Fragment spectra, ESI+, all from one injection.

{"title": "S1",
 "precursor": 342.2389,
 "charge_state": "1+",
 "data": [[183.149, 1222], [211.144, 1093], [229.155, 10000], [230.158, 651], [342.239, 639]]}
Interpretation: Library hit: diprotin A; C17H31N3O4; [M+H]+; CCC(C)C(N)C(=O)N1CCCC1C(=O)NC(C(=O)O)C(C)CC. No standard was run, so an isomer is possible. RT = 2.5 min.
Peak assignments: 342.239: C17H32N3O4+ (precursor); 229.155: C11H21N2O3+; 211.144: C11H19N2O2+; 183.149: C10H19N2O+

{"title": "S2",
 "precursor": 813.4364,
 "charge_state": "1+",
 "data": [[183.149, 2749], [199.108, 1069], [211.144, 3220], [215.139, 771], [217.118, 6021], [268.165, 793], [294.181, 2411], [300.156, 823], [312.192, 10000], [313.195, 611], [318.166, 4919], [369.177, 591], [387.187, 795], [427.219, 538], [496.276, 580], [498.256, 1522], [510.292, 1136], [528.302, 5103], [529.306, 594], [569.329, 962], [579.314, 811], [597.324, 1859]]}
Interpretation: C36H61N8O13+; most likely C36H60N8O13 as [M+H]+. No structure assigned. Estimated probability 0.94. RT = 2.5 min.
Peak assignments: 294.181: C15H24N3O3+; 268.165: C13H22N3O3+; 217.118: C9H17N2O4+; 215.139: C10H19N2O3+; 211.144: C11H19N2O2+; 199.108: C9H15N2O3+; 183.149: C10H19N2O+

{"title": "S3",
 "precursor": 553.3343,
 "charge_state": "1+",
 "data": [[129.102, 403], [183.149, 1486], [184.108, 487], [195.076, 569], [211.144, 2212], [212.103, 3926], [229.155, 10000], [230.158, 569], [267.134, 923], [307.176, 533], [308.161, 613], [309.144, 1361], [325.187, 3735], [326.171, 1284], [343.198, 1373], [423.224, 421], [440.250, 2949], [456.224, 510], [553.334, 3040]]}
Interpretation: C26H45N6O7+; most likely C26H44N6O7 as [M+H]+. No structure assigned. Estimated probability 0.99. RT = 2.7 min.
Peak assignments: 553.334: C26H45N6O7+ (precursor); 440.250: C20H34N5O6+; 423.224: C20H31N4O6+; 343.198: C15H27N4O5+; 326.171: C15H24N3O5+; 325.187: C15H25N4O4+; 309.144: C15H21N2O5+; 308.161: C15H22N3O4+; 229.155: C11H21N2O3+; 212.103: C9H14N3O3+; 211.144: C11H19N2O2+; 195.076: C9H11N2O3+; 184.108: C8H14N3O2+; 183.149: C10H19N2O+

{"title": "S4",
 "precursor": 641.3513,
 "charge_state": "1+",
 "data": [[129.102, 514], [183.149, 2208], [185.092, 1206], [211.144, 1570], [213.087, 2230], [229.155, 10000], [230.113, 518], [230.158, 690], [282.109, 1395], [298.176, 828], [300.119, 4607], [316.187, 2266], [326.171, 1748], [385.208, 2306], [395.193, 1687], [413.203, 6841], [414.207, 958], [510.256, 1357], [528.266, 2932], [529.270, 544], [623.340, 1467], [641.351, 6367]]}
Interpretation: C29H49N6O10+; most likely C29H48N6O10 as [M+H]+. No structure assigned. Estimated probability 0.94. RT = 2.8 min.
Peak assignments: 641.351: C29H49N6O10+ (precursor); 623.340: C29H47N6O9+; 528.266: C23H38N5O9+; 510.256: C23H36N5O8+; 413.203: C18H29N4O7+; 326.171: C15H24N3O5+; 316.187: C14H26N3O5+; 300.119: C12H18N3O6+; 298.176: C14H24N3O4+; 282.109: C12H16N3O5+; 230.113: C9H16N3O4+; 229.155: C11H21N2O3+; 213.087: C9H13N2O4+; 211.144: C11H19N2O2+; 185.092: C8H13N2O3+; 183.149: C10H19N2O+

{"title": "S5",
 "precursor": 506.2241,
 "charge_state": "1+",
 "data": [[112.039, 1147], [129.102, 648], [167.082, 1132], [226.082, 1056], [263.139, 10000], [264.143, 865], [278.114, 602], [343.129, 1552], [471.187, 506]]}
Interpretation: C23H32N5O8+; most likely C23H31N5O8 as [M+H]+. No structure assigned. Estimated probability 0.97. RT = 2.8 min.
Candidates for C23H31N5O8 [M+H]+, with the chance of each: CC(=O)NC(CO)C(=O)NC(CC(N)=O)C(=O)N1CCCC1C(=O)NC(Cc1ccccc1)C(=O)O (in silico) 0.16; other 0.84
Peak assignments: 471.187: C23H27N4O7+; 343.129: C18H19N2O5+; 278.114: C13H16N3O4+; 263.139: C14H19N2O3+; 226.082: C9H12N3O4+; 167.082: C8H11N2O2+; 112.039: C5H6NO2+

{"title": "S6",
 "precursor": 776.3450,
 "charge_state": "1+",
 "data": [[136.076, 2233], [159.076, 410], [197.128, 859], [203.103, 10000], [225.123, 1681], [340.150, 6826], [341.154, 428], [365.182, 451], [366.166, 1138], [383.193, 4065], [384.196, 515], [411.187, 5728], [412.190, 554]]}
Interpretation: C35H50N7O13+; most likely C35H49N7O13 as [M+H]+. No structure assigned. Estimated probability 0.96. RT = 2.8 min.
Candidates for C35H49N7O13 [M+H]+, with the chance of each: CC(C)CC(NC(=O)C1CCC(=O)N1)C(=O)NC(CC(=O)O)C(=O)NC(C)C(=O)NC(Cc1ccc(O)cc1)C(=O)N1CCCC1C(=O)NC(CO)C(=O)O (in silico) 0.10; other 0.90
Peak assignments: 225.123: C11H17N2O3+; 203.103: C8H15N2O4+; 197.128: C10H17N2O2+; 159.076: C6H11N2O3+; 136.076: C8H10NO+

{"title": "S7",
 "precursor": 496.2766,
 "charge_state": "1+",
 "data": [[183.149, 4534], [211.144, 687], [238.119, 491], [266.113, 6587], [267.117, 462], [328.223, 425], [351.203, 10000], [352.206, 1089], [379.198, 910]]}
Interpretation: C23H38N5O7+; most likely C23H37N5O7 as [M+H]+. No structure assigned. Estimated probability 0.99. RT = 2.8 min.
Candidates for C23H37N5O7 [M+H]+, with the chance of each: CCC(C)C(NC(=O)C1CCCN1C(=O)CNC(=O)C1CCC(=O)N1)C(=O)NC(C(=O)O)C(C)C (in silico) 0.15; CC(C)CC(NC(=O)C1CCCN1C(=O)CNC(=O)C1CCC(=O)N1)C(=O)NC(C(=O)O)C(C)C (in silico) 0.04; other 0.81
Peak assignments: 379.198: C18H27N4O5+; 351.203: C17H27N4O4+; 328.223: C16H30N3O4+; 266.113: C12H16N3O4+; 238.119: C11H16N3O3+; 211.144: C11H19N2O2+; 183.149: C10H19N2O+

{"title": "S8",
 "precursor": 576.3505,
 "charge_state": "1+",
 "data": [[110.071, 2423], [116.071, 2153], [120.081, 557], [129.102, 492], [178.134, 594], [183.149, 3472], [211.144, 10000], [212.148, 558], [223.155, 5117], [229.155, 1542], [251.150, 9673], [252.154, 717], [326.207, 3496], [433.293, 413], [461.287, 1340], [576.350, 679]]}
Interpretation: C28H46N7O6+; most likely C28H45N7O6 as [M+H]+. No structure assigned. Class: Polypeptides. Estimated probability 0.99. RT = 2.8 min.
Candidates for C28H45N7O6 [M+H]+, with the chance of each: CC(C)CC(NC(=O)C1CCCN1C(=O)C(CC(C)C)NC(=O)C(N)Cc1cnc[nH]1)C(=O)N1CCCC1C(=O)O 0.13; CCC(C)C(NC(=O)C1CCCN1C(=O)C(NC(=O)C(N)Cc1cnc[nH]1)C(C)CC)C(=O)N1CCCC1C(=O)O (in silico) 0.04; CCC(C)C(NC(=O)C(N)Cc1cnc[nH]1)C(=O)N1CCCC1C(=O)NC(CC(C)C)C(=O)N1CCCC1C(=O)O (in silico) 0.03; other 0.80
Peak assignments: 576.350: C28H46N7O6+ (precursor); 461.287: C23H37N6O4+; 229.155: C11H21N2O3+; 223.155: C11H19N4O+; 211.144: C11H19N2O2+; 183.149: C10H19N2O+; 178.134: C10H16N3+; 120.081: C8H10N+; 116.071: C5H10NO2+; 110.071: C5H8N3+

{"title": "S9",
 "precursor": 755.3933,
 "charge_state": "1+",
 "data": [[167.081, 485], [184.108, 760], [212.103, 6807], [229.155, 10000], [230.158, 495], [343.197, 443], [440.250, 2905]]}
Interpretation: C33H55N8O12+; most likely C33H54N8O12 as [M+H]+. No structure assigned. Estimated probability 0.94. RT = 2.9 min.
Peak assignments: 229.155: C11H21N2O3+; 212.103: C9H14N3O3+; 184.108: C8H14N3O2+; 167.081: C8H11N2O2+

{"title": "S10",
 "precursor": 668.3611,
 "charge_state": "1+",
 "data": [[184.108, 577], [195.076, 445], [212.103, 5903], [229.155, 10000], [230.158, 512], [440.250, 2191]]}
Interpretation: C30H50N7O10+; most likely C30H49N7O10 as [M+H]+. No structure assigned. Estimated probability 1.00. RT = 2.9 min.
Peak assignments: 229.155: C11H21N2O3+; 212.103: C9H14N3O3+; 195.076: C9H11N2O3+; 184.108: C8H14N3O2+

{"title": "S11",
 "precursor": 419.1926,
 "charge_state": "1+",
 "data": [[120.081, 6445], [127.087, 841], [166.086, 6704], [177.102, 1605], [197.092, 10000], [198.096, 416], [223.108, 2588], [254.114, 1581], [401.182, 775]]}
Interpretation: C20H27N4O6+; most likely C20H26N4O6 as [M+H]+. No structure assigned. Estimated probability 0.96. RT = 3.0 min.
Peak assignments: 401.182: C20H25N4O5+; 254.114: C11H16N3O4+; 223.108: C11H15N2O3+; 197.092: C9H13N2O3+; 177.102: C10H13N2O+; 166.086: C9H12NO2+; 127.087: C6H11N2O+; 120.081: C8H10N+

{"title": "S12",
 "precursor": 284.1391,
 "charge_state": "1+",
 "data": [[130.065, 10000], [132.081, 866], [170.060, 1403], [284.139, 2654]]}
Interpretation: Level 2: cyclo(L-Trp-L-Pro) | C16H17N3O2 | [M+H]+ | O=C1NC(Cc2c[nH]c3ccccc23)C(=O)N2CCCC12. RT = 3.0 min.
Peak assignments: 284.139: C16H18N3O2+ (precursor); 170.060: C11H8NO+; 132.081: C9H10N+; 130.065: C9H8N+ indolylmethyl (quinolinium)

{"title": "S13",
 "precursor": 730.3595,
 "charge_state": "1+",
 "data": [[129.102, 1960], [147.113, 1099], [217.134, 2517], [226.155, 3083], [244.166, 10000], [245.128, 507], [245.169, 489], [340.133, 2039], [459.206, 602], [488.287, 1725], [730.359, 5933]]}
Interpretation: C35H52N7O8S+; most likely C35H51N7O8S as [M+H]+. No structure assigned. Estimated probability 0.96. RT = 3.1 min.
Candidates for C35H51N7O8S [M+H]+, with the chance of each: CSCCC(NC(=O)C1CCC(=O)N1)C(=O)N1CCCC1C(=O)NC(Cc1ccccc1)C(=O)N1CCCC1C(=O)NC(CCCCN)C(=O)O (in silico) 0.23; other 0.77
Peak assignments: 730.359: C35H52N7O8S+ (precursor); 245.128: C14H17N2O2+; 244.166: C11H22N3O3+; 226.155: C11H20N3O2+; 217.134: C13H17N2O+; 147.113: C6H15N2O2+

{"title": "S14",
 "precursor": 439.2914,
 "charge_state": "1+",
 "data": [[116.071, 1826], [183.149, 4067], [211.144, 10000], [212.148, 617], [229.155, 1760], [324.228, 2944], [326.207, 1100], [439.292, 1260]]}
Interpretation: C22H39N4O5+; most likely C22H38N4O5 as [M+H]+. No structure assigned. Estimated probability 0.97. RT = 3.1 min.
Candidates for C22H38N4O5 [M+H]+, with the chance of each: CC(C)CC(N)C(=O)N1CCCC1C(=O)NC(CC(C)C)C(=O)N1CCCC1C(=O)O (in silico) 0.07; CCC(C)C(N)C(=O)N1CCCC1C(=O)NC(CC(C)C)C(=O)N1CCCC1C(=O)O (in silico) 0.04; CCC(C)C(NC(=O)C1CCCN1C(=O)C(N)CC(C)C)C(=O)N1CCCC1C(=O)O (in silico) 0.03; other 0.86
Peak assignments: 439.292: C22H39N4O5+ (precursor); 326.207: C16H28N3O4+; 324.228: C17H30N3O3+; 229.155: C11H21N2O3+; 211.144: C11H19N2O2+; 183.149: C10H19N2O+; 116.071: C5H10NO2+

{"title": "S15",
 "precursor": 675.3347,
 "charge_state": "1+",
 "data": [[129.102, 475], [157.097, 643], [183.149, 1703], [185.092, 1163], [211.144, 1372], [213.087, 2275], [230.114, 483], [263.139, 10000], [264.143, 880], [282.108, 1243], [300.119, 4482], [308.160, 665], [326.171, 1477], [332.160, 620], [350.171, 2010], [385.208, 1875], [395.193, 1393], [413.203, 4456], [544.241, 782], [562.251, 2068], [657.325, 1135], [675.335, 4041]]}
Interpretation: C32H47N6O10+; most likely C32H46N6O10 as [M+H]+. No structure assigned. Estimated probability 0.94. RT = 3.1 min.
Peak assignments: 675.335: C32H47N6O10+ (precursor); 657.325: C32H45N6O9+; 562.251: C26H36N5O9+; 544.241: C26H34N5O8+; 413.203: C18H29N4O7+; 350.171: C17H24N3O5+; 332.160: C17H22N3O4+; 326.171: C15H24N3O5+; 308.160: C15H22N3O4+; 300.119: C12H18N3O6+; 282.108: C12H16N3O5+; 263.139: C14H19N2O3+; 230.114: C9H16N3O4+; 213.087: C9H13N2O4+; 211.144: C11H19N2O2+; 185.092: C8H13N2O3+; 183.149: C10H19N2O+; 157.097: C7H13N2O2+

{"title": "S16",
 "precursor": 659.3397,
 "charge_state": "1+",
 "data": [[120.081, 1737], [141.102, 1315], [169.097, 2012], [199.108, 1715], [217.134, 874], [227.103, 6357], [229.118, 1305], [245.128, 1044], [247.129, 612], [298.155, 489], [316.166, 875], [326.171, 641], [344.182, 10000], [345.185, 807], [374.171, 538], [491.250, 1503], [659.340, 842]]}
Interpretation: C32H47N6O9+; most likely C32H46N6O9 as [M+H]+. No structure assigned. Class: Carboxylic acids and derivatives. Estimated probability 1.00. RT = 3.1 min.
Candidates for C32H46N6O9 [M+H]+, with the chance of each: CC(N)C(=O)N1CCCC1C(=O)NC(Cc1ccccc1)C(=O)N1CCCC1C(=O)NC(CCC(=O)O)C(=O)NC(C(=O)O)C(C)C (in silico) 0.23; other 0.77
Peak assignments: 659.340: C32H47N6O9+ (precursor); 491.250: C24H35N4O7+; 374.171: C19H24N3O5+; 344.182: C15H26N3O6+; 326.171: C15H24N3O5+; 316.166: C17H22N3O3+; 298.155: C17H20N3O2+; 247.129: C10H19N2O5+; 245.128: C14H17N2O2+; 229.118: C10H17N2O4+; 227.103: C10H15N2O4+; 217.134: C13H17N2O+; 199.108: C9H15N2O3+; 169.097: C8H13N2O2+; 141.102: C7H13N2O+; 120.081: C8H10N+

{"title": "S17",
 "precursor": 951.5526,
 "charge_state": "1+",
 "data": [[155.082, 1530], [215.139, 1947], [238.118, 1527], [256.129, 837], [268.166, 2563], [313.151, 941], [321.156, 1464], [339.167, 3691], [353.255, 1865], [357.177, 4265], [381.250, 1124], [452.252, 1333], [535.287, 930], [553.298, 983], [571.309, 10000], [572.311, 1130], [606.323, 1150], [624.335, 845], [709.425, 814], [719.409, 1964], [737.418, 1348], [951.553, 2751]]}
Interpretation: No annotation. RT = 3.4 min

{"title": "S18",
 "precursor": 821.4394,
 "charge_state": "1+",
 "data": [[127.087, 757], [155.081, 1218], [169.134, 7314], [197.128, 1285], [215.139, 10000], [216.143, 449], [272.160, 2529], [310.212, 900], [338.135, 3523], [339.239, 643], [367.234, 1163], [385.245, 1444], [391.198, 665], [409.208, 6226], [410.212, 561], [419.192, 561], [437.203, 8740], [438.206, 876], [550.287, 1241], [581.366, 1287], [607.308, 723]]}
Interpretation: C38H61N8O12+; most likely C38H60N8O12 as [M+H]+. No structure assigned. Estimated probability 0.93. RT = 3.5 min.
Candidates for C38H60N8O12 [M+H]+, with the chance of each: CC(C)CC(NC(=O)C(NC(=O)C1CCCN1C(=O)C(CCC(=O)O)NC(=O)C1CCC(=O)N1)C(C)C)C(=O)NCC(=O)N1CCCC1C(=O)NC(C(=O)O)C(C)C (in silico) 0.20; other 0.80
Peak assignments: 310.212: C16H28N3O3+; 215.139: C10H19N2O3+; 197.128: C10H17N2O2+; 169.134: C9H17N2O+; 155.081: C7H11N2O2+; 127.087: C6H11N2O+

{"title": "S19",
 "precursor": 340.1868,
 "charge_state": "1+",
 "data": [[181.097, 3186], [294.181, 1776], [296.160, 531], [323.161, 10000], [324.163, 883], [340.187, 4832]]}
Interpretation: The ion is C16H26N3O5+. Estimated probability 0.99. RT = 3.6 min.
Peak assignments: 340.187: C16H26N3O5+ (precursor); 323.161: C16H23N2O5+; 296.160: C14H22N3O4+; 294.181: C15H24N3O3+; 181.097: C9H13N2O2+

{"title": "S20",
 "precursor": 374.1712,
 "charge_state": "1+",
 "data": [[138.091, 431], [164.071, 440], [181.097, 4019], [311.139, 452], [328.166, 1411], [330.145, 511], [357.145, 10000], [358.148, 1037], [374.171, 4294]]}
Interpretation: The ion is C19H24N3O5+. Estimated probability 0.98. RT = 3.7 min.
Peak assignments: 374.171: C19H24N3O5+ (precursor); 357.145: C19H21N2O5+; 330.145: C17H20N3O4+; 328.166: C18H22N3O3+; 311.139: C18H19N2O3+; 181.097: C9H13N2O2+; 164.071: C9H10NO2+; 138.091: C8H12NO+

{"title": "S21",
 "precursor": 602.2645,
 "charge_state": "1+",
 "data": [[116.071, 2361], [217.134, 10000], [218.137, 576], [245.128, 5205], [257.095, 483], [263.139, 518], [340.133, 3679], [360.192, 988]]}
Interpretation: C29H40N5O7S+; most likely C29H39N5O7S as [M+H]+. No structure assigned. Estimated probability 1.00. RT = 3.8 min.
Candidates for C29H39N5O7S [M+H]+, with the chance of each: CSCCC(NC(=O)C1CCC(=O)N1)C(=O)N1CCCC1C(=O)NC(Cc1ccccc1)C(=O)N1CCCC1C(=O)O (in silico) 0.22; other 0.78
Peak assignments: 340.133: C15H22N3O4S+; 263.139: C14H19N2O3+; 245.128: C14H17N2O2+; 217.134: C13H17N2O+; 116.071: C5H10NO2+

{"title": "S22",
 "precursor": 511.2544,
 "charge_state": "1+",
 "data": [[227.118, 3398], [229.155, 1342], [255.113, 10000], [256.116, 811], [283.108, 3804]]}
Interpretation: C27H35N4O6+; most likely C27H34N4O6 as [M+H]+. No structure assigned. Estimated probability 0.95. RT = 4.4 min.
Peak assignments: 283.108: C16H15N2O3+; 255.113: C15H15N2O2+; 229.155: C11H21N2O3+; 227.118: C14H15N2O+

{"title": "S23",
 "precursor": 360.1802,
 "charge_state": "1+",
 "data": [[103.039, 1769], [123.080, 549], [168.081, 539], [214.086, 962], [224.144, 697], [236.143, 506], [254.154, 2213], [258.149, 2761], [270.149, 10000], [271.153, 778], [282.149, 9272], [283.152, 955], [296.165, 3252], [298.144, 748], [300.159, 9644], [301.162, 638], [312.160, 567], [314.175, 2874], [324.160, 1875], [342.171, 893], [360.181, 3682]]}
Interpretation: C20H26NO5+; most likely C20H25NO5 as [M+H]+. No structure assigned. Estimated probability 0.96. RT = 5.0 min.
Peak assignments: 360.181: C20H26NO5+ (precursor); 342.171: C20H24NO4+; 324.160: C20H22NO3+; 314.175: C19H24NO3+; 312.160: C19H22NO3+; 300.159: C18H22NO3+; 298.144: C18H20NO3+; 296.165: C19H22NO2+; 282.149: C18H20NO2+; 270.149: C17H20NO2+; 258.149: C16H20NO2+; 254.154: C17H20NO+; 236.143: C17H18N+; 224.144: C16H18N+; 214.086: C13H12NO2+; 168.081: C12H10N+; 123.080: C8H11O+; 103.039: C4H7O3+

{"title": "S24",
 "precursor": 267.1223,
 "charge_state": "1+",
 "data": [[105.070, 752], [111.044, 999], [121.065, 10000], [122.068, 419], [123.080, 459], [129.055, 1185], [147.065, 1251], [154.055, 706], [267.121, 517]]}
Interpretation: The ion is C14H19O5+. Estimated probability 0.99. RT = 5.9 min.
Peak assignments: 267.121: C14H19O5+ (precursor); 147.065: C6H11O4+; 129.055: C6H9O3+; 123.080: C8H11O+; 121.065: C8H9O+; 111.044: C6H7O2+; 105.070: C8H9+

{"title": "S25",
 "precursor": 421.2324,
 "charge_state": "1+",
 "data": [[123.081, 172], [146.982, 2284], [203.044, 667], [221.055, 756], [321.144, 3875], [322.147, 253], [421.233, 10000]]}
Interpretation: C18H39NaO7P+; most likely C18H39O7P as [M+Na]+. No structure assigned. Estimated probability 0.99. RT = 7.5 min.
Candidates for C18H39O7P [M+Na]+, with the chance of each: Tri(butoxyethyl)phosphate, CCCCOCCOP(=O)(OCCOCCCC)OCCOCCCC 0.17; other 0.83
Peak assignments: 421.233: C18H39NaO7P+ (precursor); 321.144: C12H27NaO6P+; 221.055: C6H15NaO5P+; 203.044: C6H13NaO4P+; 146.982: C2H5NaO4P+; 123.081: C8H11O+

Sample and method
Organism: Streptomyces sp.
Instrument: Q Exactive
Extract: methanol
Method: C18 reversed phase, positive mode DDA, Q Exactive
Medium: ISP-2 agar
Time: 14 days
Material: culture extract
Project: 100 actinobacteria strains in ISP-2 media
MassIVE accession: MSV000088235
